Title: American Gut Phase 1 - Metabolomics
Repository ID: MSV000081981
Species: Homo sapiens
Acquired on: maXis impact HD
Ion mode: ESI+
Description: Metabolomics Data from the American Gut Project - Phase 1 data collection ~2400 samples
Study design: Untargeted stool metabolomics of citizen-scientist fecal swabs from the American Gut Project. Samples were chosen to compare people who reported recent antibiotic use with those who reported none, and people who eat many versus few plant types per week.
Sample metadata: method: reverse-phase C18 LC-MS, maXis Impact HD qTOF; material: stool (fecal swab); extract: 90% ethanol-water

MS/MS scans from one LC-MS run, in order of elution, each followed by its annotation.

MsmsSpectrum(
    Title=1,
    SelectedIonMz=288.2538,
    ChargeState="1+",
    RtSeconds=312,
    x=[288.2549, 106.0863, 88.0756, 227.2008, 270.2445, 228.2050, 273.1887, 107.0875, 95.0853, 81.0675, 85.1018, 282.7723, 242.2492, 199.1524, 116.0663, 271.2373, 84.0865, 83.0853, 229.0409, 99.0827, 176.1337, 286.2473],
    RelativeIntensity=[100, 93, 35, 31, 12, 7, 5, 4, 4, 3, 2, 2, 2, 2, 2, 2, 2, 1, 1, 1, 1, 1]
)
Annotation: Neutral formula C16H33NO3 ([M+H]+); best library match Lauryl diethanolamide, SMILES CCCCCCCCCCCC(=O)N(CCO)CCO. Branching and double-bond position are not determined by this spectrum.
Fragment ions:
  83.0853 C6H11+
  85.1018 C6H13+
  88.0756 C4H10NO+
  95.0853 C7H11+
  106.0863 C4H12NO2+
  227.2008 C14H27O2+ loss of C2H7NO
  288.2549 C16H34NO3+ (precursor)

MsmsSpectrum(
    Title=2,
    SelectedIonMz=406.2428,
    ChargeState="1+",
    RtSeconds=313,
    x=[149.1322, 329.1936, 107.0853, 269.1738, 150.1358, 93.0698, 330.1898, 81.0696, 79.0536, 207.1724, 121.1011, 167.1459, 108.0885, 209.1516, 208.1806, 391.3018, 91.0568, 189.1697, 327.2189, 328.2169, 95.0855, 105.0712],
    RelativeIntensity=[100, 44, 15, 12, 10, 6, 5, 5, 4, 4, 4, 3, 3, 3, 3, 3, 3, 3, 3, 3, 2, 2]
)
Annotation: Likely formula C19H32O8 ([M+NH4]+, ion C19H36NO8+). (p = 0.96).
Fragment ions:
  79.0536 C6H7+
  81.0696 C6H9+
  93.0698 C7H9+
  107.0853 C8H11+
  149.1322 C11H17+
  269.1738 C15H25O4+
  330.1898 C16H28NO6+ loss of C3H8O2

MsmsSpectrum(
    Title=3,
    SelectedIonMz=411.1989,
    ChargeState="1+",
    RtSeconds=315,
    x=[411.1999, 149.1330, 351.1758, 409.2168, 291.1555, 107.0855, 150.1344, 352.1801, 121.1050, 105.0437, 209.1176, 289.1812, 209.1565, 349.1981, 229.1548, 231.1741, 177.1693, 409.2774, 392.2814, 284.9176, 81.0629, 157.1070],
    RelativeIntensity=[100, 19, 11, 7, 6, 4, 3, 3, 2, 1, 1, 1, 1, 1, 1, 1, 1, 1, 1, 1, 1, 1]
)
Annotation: Likely formula C19H32O8 ([M+Na]+, ion C19H32NaO8+). (p = 0.95).
Fragment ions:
  107.0855 C8H11+
  149.1330 C11H17+
  209.1176 C12H17O3+
  231.1741 C16H23O+
  291.1555 C15H24NaO4+
  349.1981 C18H30NaO5+ loss of CH2O3
  411.1999 C19H32NaO8+ (precursor)

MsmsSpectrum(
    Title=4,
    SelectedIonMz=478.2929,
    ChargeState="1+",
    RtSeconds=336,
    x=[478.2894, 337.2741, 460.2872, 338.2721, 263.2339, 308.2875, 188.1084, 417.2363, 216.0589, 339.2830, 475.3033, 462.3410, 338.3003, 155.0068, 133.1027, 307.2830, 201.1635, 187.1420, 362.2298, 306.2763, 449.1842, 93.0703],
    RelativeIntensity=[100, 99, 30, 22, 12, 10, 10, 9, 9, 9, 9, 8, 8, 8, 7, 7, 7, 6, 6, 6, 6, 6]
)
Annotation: Fragments are those of a lysophosphatidylethanolamine. Mass fits LPE 18:2, C23H44NO7P, as [M+H]+.
Fragment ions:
  93.0703 C7H9+
  201.1635 C15H21+
  337.2741 C21H37O3+
  478.2894 C23H45NO7P+ (precursor)

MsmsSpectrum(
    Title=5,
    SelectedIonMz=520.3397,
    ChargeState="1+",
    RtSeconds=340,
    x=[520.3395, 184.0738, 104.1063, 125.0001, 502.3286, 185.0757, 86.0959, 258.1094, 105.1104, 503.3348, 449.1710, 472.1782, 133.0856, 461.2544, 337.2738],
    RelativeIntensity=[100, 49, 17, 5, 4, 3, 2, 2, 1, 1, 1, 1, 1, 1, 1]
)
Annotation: [M+H]+ of LPC 18:2, C26H50NO7P (rule-based lipid annotation). The chain is known only by its carbons and double bonds.
Fragment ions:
  86.0959 C5H12N+
  104.1063 C5H14NO+
  125.0001 C2H6O4P+
  184.0738 C5H15NO4P+
  502.3286 C26H49NO6P+ loss of H2O
  520.3395 C26H51NO7P+ (precursor)

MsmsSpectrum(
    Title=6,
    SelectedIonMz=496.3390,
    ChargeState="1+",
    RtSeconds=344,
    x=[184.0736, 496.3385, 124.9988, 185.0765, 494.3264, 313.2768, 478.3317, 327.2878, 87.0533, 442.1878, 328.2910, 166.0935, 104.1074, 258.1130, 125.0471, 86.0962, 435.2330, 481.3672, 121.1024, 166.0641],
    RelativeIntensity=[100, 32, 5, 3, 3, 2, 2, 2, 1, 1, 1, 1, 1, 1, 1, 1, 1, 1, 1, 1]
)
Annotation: Composition C24H51NO7P+; not identified further. (p = 0.99).
Fragment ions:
  124.9988 C2H6O4P+
  184.0736 C5H15NO4P+
  496.3385 C24H51NO7P+ (precursor)

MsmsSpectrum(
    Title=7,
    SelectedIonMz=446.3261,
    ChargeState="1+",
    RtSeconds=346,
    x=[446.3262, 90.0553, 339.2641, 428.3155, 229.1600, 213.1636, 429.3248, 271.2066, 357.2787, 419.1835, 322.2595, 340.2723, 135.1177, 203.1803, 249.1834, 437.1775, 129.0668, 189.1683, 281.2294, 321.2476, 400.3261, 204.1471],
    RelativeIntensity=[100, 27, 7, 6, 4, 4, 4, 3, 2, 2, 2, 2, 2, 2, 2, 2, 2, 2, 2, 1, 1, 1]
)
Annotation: Composition C27H44NO4+; not identified further. Likely class: Steroids and steroid derivatives. (p = 1.00).
Fragment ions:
  90.0553 C3H8NO2+
  213.1636 C16H21+
  357.2787 C24H37O2+ loss of C3H7NO2
  428.3155 C27H42NO3+ loss of H2O
  429.3248 C27H43NO3+•
  446.3262 C27H44NO4+ (precursor)

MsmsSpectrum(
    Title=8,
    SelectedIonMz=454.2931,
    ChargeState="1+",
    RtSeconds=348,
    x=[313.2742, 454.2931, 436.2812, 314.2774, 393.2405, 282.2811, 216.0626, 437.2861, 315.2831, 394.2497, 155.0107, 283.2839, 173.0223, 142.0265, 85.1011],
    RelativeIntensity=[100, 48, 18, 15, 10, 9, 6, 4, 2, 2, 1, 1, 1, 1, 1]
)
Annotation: Fragments are those of a lysophosphatidylethanolamine. Mass fits LPE 16:0, C21H44NO7P, as [M+H]+.
Fragment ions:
  216.0626 C5H15NO6P+
  313.2742 C19H37O3+
  393.2405 C19H38O6P+ loss of C2H7NO
  436.2812 C21H43NO6P+ loss of H2O
  454.2931 C21H45NO7P+ (precursor)

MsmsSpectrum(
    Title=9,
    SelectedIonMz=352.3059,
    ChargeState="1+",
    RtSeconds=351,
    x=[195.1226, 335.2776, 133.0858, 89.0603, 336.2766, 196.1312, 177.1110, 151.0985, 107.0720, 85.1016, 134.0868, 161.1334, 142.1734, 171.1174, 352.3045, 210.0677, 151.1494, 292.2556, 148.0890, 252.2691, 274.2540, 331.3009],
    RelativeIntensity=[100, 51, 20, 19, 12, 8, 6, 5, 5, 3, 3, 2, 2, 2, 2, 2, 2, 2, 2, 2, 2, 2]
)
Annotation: Likely formula C18H38O5 ([M+NH4]+, ion C18H42NO5+). (p = 0.97).
Possible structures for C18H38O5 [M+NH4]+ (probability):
  2-[2-[2-(2-decoxyethoxy)ethoxy]ethoxy]ethanol, CCCCCCCCCCOCCOCCOCCOCCO 49%
  2-[2-[2-[2-(2-methylnonoxy)ethoxy]ethoxy]ethoxy]ethanol, CCCCCCCC(C)COCCOCCOCCOCCO 6%
  2-[2-[2-[2-(8-methylnonoxy)ethoxy]ethoxy]ethoxy]ethanol, CC(C)CCCCCCCOCCOCCOCCOCCO 6%
  2-[2-[2-[2-(2-propylheptoxy)ethoxy]ethoxy]ethoxy]ethanol, CCCCCC(CCC)COCCOCCOCCOCCO 4%
  not listed 35%
Fragment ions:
  195.1226 C8H19O5+
  335.2776 C18H39O5+ loss of NH3
  352.3045 C18H42NO5+ (precursor)

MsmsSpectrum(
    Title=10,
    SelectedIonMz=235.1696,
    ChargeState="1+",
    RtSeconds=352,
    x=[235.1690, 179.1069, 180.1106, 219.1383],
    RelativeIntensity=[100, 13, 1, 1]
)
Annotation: C15H22O2, seen as [M+H]+; assigned to 3,5-Ditert-butyl-4-hydroxybenzaldehyde, CC(C)(C)c1cc(C=O)cc(C(C)(C)C)c1O. (p = 0.91).
Possible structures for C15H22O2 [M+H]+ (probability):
  3,5-Ditert-butyl-4-hydroxybenzaldehyde, CC(C)(C)c1cc(C=O)cc(C(C)(C)C)c1O 91%
  3,5-Di-tert-butylsalicylaldehyde, CC(C)(C)c1cc(C=O)c(O)c(C(C)(C)C)c1 5%
  not listed 4%
Fragment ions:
  179.1069 C11H15O2+ loss of C4H8
  219.1383 C14H19O2+ loss of CH4
  235.1690 C15H23O2+ (precursor)

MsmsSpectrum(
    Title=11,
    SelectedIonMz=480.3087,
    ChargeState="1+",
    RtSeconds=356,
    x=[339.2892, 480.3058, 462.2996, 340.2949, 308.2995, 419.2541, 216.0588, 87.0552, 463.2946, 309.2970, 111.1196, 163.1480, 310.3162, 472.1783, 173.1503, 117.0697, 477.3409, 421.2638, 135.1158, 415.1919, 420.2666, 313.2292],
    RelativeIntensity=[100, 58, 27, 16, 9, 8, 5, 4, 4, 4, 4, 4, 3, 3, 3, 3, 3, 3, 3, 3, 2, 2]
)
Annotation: Level 3: LPE 18:1 | C23H46NO7P | [M+H]+.
Fragment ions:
  339.2892 C21H39O3+
  419.2541 C21H40O6P+ loss of C2H7NO
  480.3058 C23H47NO7P+ (precursor)

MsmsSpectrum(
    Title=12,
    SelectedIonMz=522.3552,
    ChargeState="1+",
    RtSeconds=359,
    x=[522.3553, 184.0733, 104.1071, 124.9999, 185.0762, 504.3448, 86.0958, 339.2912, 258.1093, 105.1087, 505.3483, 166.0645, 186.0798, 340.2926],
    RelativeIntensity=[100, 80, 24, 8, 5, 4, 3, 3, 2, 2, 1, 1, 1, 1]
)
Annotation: [M+H]+ of LPC 18:1, C26H52NO7P (rule-based lipid annotation).
Fragment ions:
  86.0958 C5H12N+
  104.1071 C5H14NO+
  124.9999 C2H6O4P+
  184.0733 C5H15NO4P+
  504.3448 C26H51NO6P+ loss of H2O
  522.3553 C26H53NO7P+ (precursor)

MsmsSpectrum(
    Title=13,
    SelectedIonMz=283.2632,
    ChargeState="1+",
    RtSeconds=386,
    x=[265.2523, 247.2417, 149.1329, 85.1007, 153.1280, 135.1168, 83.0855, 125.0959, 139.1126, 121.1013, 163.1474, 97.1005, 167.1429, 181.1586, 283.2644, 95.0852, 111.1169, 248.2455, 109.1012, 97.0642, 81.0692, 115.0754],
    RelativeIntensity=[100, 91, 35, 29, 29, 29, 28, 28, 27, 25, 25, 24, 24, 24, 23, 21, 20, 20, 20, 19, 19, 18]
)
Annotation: Composition C18H35O2+; not identified further. (p = 1.00).
Fragment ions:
  81.0692 C6H9+
  83.0855 C6H11+
  85.1007 C6H13+
  95.0852 C7H11+
  97.0642 C6H9O+
  97.1005 C7H13+
  109.1012 C8H13+
  111.1169 C8H15+
  115.0754 C6H11O2+
  121.1013 C9H13+
  125.0959 C8H13O+
  135.1168 C10H15+
  139.1126 C9H15O+
  149.1329 C11H17+
  153.1280 C10H17O+
  167.1429 C11H19O+
  181.1586 C12H21O+
  247.2417 C18H31+ loss of 2 H2O
  265.2523 C18H33O+ loss of H2O
  283.2644 C18H35O2+ (precursor)

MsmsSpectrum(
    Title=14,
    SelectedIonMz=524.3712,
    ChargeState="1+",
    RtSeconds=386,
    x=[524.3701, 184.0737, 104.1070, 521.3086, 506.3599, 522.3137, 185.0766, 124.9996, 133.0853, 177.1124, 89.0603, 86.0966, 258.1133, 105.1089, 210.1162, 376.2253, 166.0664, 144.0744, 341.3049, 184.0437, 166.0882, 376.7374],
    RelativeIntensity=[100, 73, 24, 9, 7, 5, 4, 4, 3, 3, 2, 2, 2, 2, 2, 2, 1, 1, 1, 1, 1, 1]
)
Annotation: LPC 18:0, C26H54NO7P, [M+H]+; lysophosphatidylcholine by its class-specific fragments.
Fragment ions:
  104.1070 C5H14NO+
  124.9996 C2H6O4P+
  184.0737 C5H15NO4P+
  506.3599 C26H53NO6P+ loss of H2O
  524.3701 C26H55NO7P+ (precursor)

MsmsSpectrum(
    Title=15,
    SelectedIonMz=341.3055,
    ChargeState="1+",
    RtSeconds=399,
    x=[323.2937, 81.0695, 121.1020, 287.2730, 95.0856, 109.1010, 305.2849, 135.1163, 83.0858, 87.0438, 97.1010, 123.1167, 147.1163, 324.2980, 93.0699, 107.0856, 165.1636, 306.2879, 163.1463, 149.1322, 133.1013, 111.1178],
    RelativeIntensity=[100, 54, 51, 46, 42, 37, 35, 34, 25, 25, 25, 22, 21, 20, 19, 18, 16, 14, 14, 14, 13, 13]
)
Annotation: Likely formula C21H40O3 ([M+H]+, ion C21H41O3+). (p = 0.98).
Possible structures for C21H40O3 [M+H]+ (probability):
  henicosa-12,15-diene-1,2,4-triol, CCCCCC=CCC=CCCCCCCCC(O)CC(O)CO 27%
  henicosa-12,15-diene-1,2,3-triol, CCCCCC=CCC=CCCCCCCCCC(O)C(O)CO 5%
  not listed 68%
Fragment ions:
  81.0695 C6H9+
  83.0858 C6H11+
  87.0438 C4H7O2+
  93.0699 C7H9+
  95.0856 C7H11+
  97.1010 C7H13+
  107.0856 C8H11+
  109.1010 C8H13+
  121.1020 C9H13+
  123.1167 C9H15+
  133.1013 C10H13+
  135.1163 C10H15+
  147.1163 C11H15+
  149.1322 C11H17+
  165.1636 C12H21+
  287.2730 C21H35+ loss of 3 H2O
  323.2937 C21H39O2+ loss of H2O

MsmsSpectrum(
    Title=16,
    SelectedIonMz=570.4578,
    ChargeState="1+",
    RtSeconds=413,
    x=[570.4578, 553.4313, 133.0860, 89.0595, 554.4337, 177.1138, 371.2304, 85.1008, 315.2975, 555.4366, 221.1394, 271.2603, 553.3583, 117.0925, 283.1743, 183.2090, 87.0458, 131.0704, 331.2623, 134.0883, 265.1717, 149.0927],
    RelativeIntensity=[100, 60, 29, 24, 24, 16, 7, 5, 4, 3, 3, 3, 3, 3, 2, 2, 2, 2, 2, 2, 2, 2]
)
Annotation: Composition C29H64NO9+; not identified further. Likely class: Organooxygen compounds. (p = 0.97).
Fragment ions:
  85.1008 C6H13+
  89.0595 C4H9O2+
  133.0860 C6H13O3+
  177.1138 C11H15NO+•
  283.1743 C12H27O7+
  553.4313 C29H61O9+ loss of NH3
  570.4578 C29H64NO9+ (precursor)

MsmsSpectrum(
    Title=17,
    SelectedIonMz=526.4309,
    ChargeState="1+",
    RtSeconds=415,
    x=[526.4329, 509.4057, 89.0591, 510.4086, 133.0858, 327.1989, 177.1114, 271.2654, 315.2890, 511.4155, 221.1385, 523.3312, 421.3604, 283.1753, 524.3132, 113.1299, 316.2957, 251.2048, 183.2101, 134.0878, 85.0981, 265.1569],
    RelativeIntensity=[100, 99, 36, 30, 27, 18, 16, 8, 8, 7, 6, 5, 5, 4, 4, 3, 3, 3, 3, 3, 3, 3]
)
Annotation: Likely formula C27H56O8 ([M+NH4]+, ion C27H60NO8+). (p = 0.90).
Possible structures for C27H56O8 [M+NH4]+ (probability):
  CCCCCCCCCCCCCOCCOCCOCCOCCOCCOCCOCCO 23%
  CC(C)CCCCCCCCCCOCCOCCOCCOCCOCCOCCOCCO 16%
  not listed 61%
Fragment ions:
  283.1753 C12H27O7+
  509.4057 C27H57O8+ loss of NH3
  526.4329 C27H60NO8+ (precursor)

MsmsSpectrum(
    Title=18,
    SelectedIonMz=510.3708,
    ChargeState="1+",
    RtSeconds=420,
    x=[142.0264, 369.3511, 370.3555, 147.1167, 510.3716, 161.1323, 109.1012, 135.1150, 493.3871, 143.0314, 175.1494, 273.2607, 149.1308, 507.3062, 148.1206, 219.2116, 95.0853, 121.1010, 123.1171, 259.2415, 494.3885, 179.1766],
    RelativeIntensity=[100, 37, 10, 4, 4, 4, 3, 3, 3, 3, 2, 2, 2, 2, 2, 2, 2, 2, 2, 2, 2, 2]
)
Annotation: Level 3: C29H52NO4P | [M+H]+ | C1CC2(C)C(C(C)CCCC(C)C)CCC2C2CC=C3CC(OP(=O)(O)OCCN)CCC3(C)C12 or isomer.
Fragment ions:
  95.0853 C7H11+
  109.1012 C8H13+
  121.1010 C9H13+
  123.1171 C9H15+
  142.0264 C2H9NO4P+
  147.1167 C11H15+
  161.1323 C12H17+
  259.2415 C19H31+
  369.3511 C27H45+
  510.3716 C29H53NO4P+ (precursor)

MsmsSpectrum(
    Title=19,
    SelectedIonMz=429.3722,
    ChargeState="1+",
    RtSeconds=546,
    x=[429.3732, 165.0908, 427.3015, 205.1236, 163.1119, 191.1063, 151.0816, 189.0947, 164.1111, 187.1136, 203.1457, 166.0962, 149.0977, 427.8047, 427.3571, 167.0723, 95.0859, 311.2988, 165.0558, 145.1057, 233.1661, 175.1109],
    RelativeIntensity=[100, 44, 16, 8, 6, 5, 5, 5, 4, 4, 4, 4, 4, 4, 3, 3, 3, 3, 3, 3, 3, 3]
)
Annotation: Composition C29H49O2+; not identified further. (p = 0.97).
Fragment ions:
  95.0859 C7H11+
  163.1119 C11H15O+
  165.0908 C10H13O2+
  175.1109 C12H15O+
  191.1063 C12H15O2+
  429.3732 C29H49O2+ (precursor)

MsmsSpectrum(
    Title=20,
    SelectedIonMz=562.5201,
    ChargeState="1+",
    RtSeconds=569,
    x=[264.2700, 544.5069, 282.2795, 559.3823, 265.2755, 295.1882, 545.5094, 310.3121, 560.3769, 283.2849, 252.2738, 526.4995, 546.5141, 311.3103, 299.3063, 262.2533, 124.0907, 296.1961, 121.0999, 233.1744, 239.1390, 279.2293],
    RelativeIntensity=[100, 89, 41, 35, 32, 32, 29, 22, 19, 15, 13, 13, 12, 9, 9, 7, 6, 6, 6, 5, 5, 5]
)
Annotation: Lipid: Cer 18:1;O2/18:2 (C36H67NO3, [M+H]+).
Fragment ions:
  262.2533 C18H32N+
  282.2795 C18H36NO+
  526.4995 C36H64NO+ loss of 2 H2O
  544.5069 C36H66NO2+ loss of H2O

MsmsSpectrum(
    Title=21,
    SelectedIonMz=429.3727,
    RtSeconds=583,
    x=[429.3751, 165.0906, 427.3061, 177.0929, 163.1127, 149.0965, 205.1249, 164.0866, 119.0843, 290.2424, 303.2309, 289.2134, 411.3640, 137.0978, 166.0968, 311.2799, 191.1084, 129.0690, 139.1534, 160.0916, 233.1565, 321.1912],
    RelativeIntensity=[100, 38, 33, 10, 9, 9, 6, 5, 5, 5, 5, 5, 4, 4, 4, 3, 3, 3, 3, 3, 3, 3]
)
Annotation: No annotation.

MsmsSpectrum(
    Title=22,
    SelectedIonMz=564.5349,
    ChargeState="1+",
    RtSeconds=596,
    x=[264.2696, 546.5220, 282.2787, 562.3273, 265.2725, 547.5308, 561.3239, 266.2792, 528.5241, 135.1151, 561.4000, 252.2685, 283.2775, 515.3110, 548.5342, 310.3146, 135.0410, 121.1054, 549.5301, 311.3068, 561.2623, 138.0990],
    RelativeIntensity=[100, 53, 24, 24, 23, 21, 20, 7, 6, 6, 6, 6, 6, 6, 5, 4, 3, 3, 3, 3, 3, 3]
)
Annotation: Head-group and chain ions give ceramide: Cer 18:1;O2/18:1, C36H69NO3, [M+H]+.
Fragment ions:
  252.2685 C17H34N+
  282.2787 C18H36NO+
  546.5220 C36H68NO2+ loss of H2O
